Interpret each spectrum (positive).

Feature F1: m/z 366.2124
100.113 (72, C6H14N+), 110.072 (151), 129.055 (88, C6H9O3+), 146.081 (67, C6H12NO3+), 166.123 (96, C10H16NO+), 196.133 (117, C11H18NO2+ (C5H14O6 lost)), 202.144 (979, C10H20NO3+ (C6H12O5 lost)), 214.144 (177, C11H20NO3+ (C5H12O5 lost)), 220.155 (149, C10H22NO4+ (C6H10O4 lost)), 223.155 (171, C10H23O5+ (C6H9NO3 lost)), 232.155 (348, C11H22NO4+ (C5H10O4 lost)), 251.150 (205, C11H23O6+ (C5H9NO2 lost)), 348.202 (999, C16H30NO7+ (H2O lost)), 366.208 (222)
Result: Ion C16H32NO8+; neutral C16H31NO8, RDBE 2; structure open. Retention 1.5 min.

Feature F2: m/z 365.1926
86.097 (119, C5H12N+), 87.045 (458, C4H7O2+), 132.066 (146, C5H10NO3+), 132.102 (174, C6H14NO2+), 160.097 (221, C7H14NO3+), 170.081 (162, C8H12NO3+ (C7H17NO5 lost)), 187.144 (119, C9H19N2O2+ (C6H10O6 lost)), 188.092 (356, C8H14NO4+ (C7H15NO4 lost)), 206.103 (999, C8H16NO5+ (C7H13NO3 lost)), 215.139 (134, C10H19N2O3+ (C5H10O5 lost)), 233.150 (561, C10H21N2O4+ (C5H8O4 lost)), 259.165 (124, C12H23N2O4+ (C3H6O4 lost)), 347.182 (270, C15H27N2O7+ (H2O lost)), 365.192 (860, C15H29N2O8+ (precursor))
Result: Likely formula C15H28N2O8 ([M+H]+, ion C15H29N2O8+). Class: Carboxylic acids and derivatives. (p = 0.93). Retention 1.7 min.

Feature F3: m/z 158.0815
83.050 (58, C5H7O+ (C2H5NO2 lost)), 84.081 (94, C5H10N+ (C2H2O3 lost)), 86.061 (60, C4H8NO+ (C3H4O2 lost)), 87.068 (49), 88.040 (69, C3H6NO2+ (C4H6O lost)), 88.076 (157, C4H10NO+ (C3H2O2 lost)), 96.081 (37), 98.097 (102), 112.076 (999, C6H10NO+ (CH2O2 lost)), 112.112 (40), 140.071 (109, C7H10NO2+ (H2O lost)), 140.107 (56), 140.143 (113), 158.081 (420, C7H12NO3+ (precursor))
Result: Ion formula C7H12NO3+; adduct and structure open. (p = 1.00). Retention 1.7 min.

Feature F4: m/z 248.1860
88.113 (37), 100.113 (22), 114.128 (22), 116.071 (29), 117.055 (23), 125.060 (30), 146.118 (42, C7H16NO2+ (C5H10O2 lost)), 156.066 (27), 174.076 (45), 212.128 (99), 225.011 (26), 230.140 (272), 230.175 (999, C12H24NO3+ (H2O lost)), 248.184 (41, C12H26NO4+ (precursor))
Result: Likely formula C12H25NO4 ([M+H]+, ion C12H26NO4+). (p = 0.79). Retention 1.4 min.
Candidates for C12H25NO4 [M+H]+, with the chance of each: 2-hexyl-6-(hydroxymethyl)piperidine-3,4,5-triol, CCCCCCC1NC(CO)C(O)C(O)C1O, p=22%; 1-hexyl-2-(hydroxymethyl)piperidine-3,4,5-triol, CCCCCCN1CC(O)C(O)C(O)C1CO, p=11%; 2-hexyl-2-(hydroxymethyl)piperidine-3,4,5-triol, CCCCCCC1(CO)NCC(O)C(O)C1O, p=8%; none of these, p=59%

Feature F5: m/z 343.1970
84.081 (117, C5H10N+), 86.097 (560, C5H12N+), 116.071 (999, C5H10NO2+), 138.091 (81, C8H12NO+), 155.118 (99, C8H15N2O+ (C7H12N2O4 lost)), 182.129 (407, C9H16N3O+ (C6H11NO4 lost)), 183.113 (639, C9H15N2O2+ (C6H12N2O3 lost)), 196.061 (137, C9H10NO4+ (C6H17N3O lost)), 200.140 (513, C9H18N3O2+ (C6H9NO3 lost)), 210.124 (251, C10H16N3O2+ (C5H11NO3 lost)), 211.107 (177, C10H15N2O3+ (C5H12N2O2 lost)), 228.135 (441, C10H18N3O3+ (C5H9NO2 lost)), 230.114 (101, C9H16N3O4+ (C6H11NO lost)), 325.185 (116)
Result: Likely formula C15H26N4O5 ([M+H]+, ion C15H27N4O5+). (p = 0.98). Retention 1.4 min.

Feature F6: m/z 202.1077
86.061 (132, C4H8NO+ (C5H8O3 lost)), 98.024 (182, C4H4NO2+ (C5H12O2 lost)), 114.055 (337, C5H8NO2+ (C4H8O2 lost)), 116.035 (275, C4H6NO3+ (C5H10O lost)), 124.076 (267, C7H10NO+ (C2H6O3 lost)), 128.071 (178, C6H10NO2+ (C3H6O2 lost)), 130.123 (135, C7H16NO+ (C2O3 lost)), 132.066 (125, C5H10NO3+ (C4H6O lost)), 142.086 (287, C7H12NO2+ (C2H4O2 lost)), 146.081 (120, C6H12NO3+ (C3H4O lost)), 160.097 (133, C7H14NO3+ (C2H2O lost)), 184.097 (430, C9H14NO3+ (H2O lost)), 184.133 (377), 202.108 (999, C9H16NO4+ (precursor))
Result: Ion formula C9H16NO4+; adduct and structure open. (p = 1.00). Retention 1.3 min.

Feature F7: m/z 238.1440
89.043 (18), 105.070 (485, C8H9+ (C5H11NO3 lost)), 120.081 (78, C8H10N+ (C5H10O3 lost)), 132.081 (48, C9H10N+ (C4H10O3 lost)), 160.112 (36, C11H14N+ (C2H6O3 lost)), 174.055 (19), 176.107 (317, C11H14NO+ (C2H6O2 lost)), 178.086 (22), 190.123 (20), 192.102 (58), 194.118 (48, C11H16NO2+ (C2H4O lost)), 202.050 (20), 220.133 (999, C13H18NO2+ (H2O lost)), 238.144 (135, C13H20NO3+ (precursor))
Result: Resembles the [M+H]+ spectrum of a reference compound (OCC(O)CNCC(O)c1ccccc1, m/z 212.1281); the precursor differs by +C2H2. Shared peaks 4, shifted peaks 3. Likely C13H19NO3, observed as [M+H]+. Reads as C2H2 more (two carbons and a double bond). The formula is firmer than the structure. Retention 1.2 min.

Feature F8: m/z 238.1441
100.076 (19), 105.070 (695, C8H9+ (C5H11NO3 lost)), 120.081 (64, C8H10N+ (C5H10O3 lost)), 134.096 (10), 160.112 (35), 164.107 (12), 176.107 (303, C11H14NO+ (C2H6O2 lost)), 190.123 (21), 194.118 (418, C11H16NO2+ (C2H4O lost)), 202.123 (14), 220.133 (999, C13H18NO2+ (H2O lost)), 238.144 (338, C13H20NO3+ (precursor))
Result: Likely formula C13H19NO3 ([M+H]+, ion C13H20NO3+). (p = 0.99). Retention 1.6 min.

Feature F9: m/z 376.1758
84.081 (33, C5H10N+), 116.071 (23, C5H10NO2+), 159.092 (37), 170.060 (25, C11H8NO+), 186.092 (28, C12H12NO+ (C8H14O5 lost)), 213.124 (33), 232.154 (20), 246.113 (39, C14H16NO3+ (C6H10O3 lost)), 269.140 (37, C14H21O5+ (C6H5NO lost)), 314.138 (34, C18H20NO4+ (C2H6O2 lost)), 315.147 (209, C18H21NO4+•), 316.154 (24, C18H22NO4+ (C2H4O2 lost)), 330.170 (156, C19H24NO4+ (CH2O2 lost)), 376.176 (999, C20H26NO6+ (precursor))
Result: Tentative composition C20H26NO6+. (p = 0.67). Retention 2.0 min.

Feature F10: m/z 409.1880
118.065 (22), 132.081 (14), 144.081 (30), 146.060 (201, C9H8NO+), 159.092 (26), 166.073 (37), 170.060 (12), 188.071 (999, C11H10NO2+), 205.097 (286, C11H13N2O2+), 213.123 (13), 310.177 (11)
Result: Ion formula C22H25N4O4+; adduct and structure open. Class: Indoles and derivatives. (p = 0.99). Retention 1.9 min.
Candidates for C11H12N2O2 [2M+H]+, with the chance of each: Tryptophan, NC(Cc1c[nH]c2ccccc12)C(=O)O, p=30%; none of these, p=70%

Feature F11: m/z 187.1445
86.097 (579, C5H12N+ (C4H7NO2 lost)), 95.086 (20), 99.081 (17), 113.108 (19), 114.092 (243, C6H12NO+ (*CCCCNC(C)=O)), 116.071 (46), 123.081 (30), 127.059 (28), 128.107 (891, C7H14NO+ (*CCCCCNC(C)=O)), 131.118 (193, C6H15N2O+ (C3H4O lost)), 141.075 (29), 145.134 (999, C7H17N2O+ (C2H2O lost)), 169.133 (33, C9H17N2O+ (H2O lost)), 187.144 (293, C9H19N2O2+ (precursor))
Result: Neutral formula C9H18N2O2 ([M+H]+); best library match N-(5-acetamidopentyl)acetamide, SMILES CC(=O)NCCCCCNC(C)=O. Class: Carboxylic acids and derivatives. Retention 1.6 min.

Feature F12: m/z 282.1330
84.081 (72, C5H10N+ (C9H10O5 lost)), 105.070 (999, C8H9+ (C6H11NO5 lost)), 120.081 (78, C8H10N+ (C6H10O5 lost)), 153.139 (80), 166.073 (152), 176.107 (360, C11H14NO+ (C3H6O4 lost)), 193.134 (41), 194.118 (392, C11H16NO2+ (C3H4O3 lost)), 195.113 (324), 237.196 (128), 238.108 (53, C12H16NO4+ (C2H4O lost)), 246.112 (43), 264.123 (663, C14H18NO4+ (H2O lost)), 282.134 (947, C14H20NO5+ (precursor))
Result: Likely formula C14H19NO5 ([M+H]+, ion C14H20NO5+). (p = 0.76). Retention 1.9 min.

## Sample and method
Species: Mus musculus
Instrument: Q Exactive
Study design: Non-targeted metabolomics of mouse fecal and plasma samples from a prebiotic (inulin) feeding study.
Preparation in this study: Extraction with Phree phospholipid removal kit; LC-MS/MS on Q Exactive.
Treatment: inulin prebiotic
Extract: Phree phospholipid removal kit
Material: feces
Title: Plasma and Fecal Samples
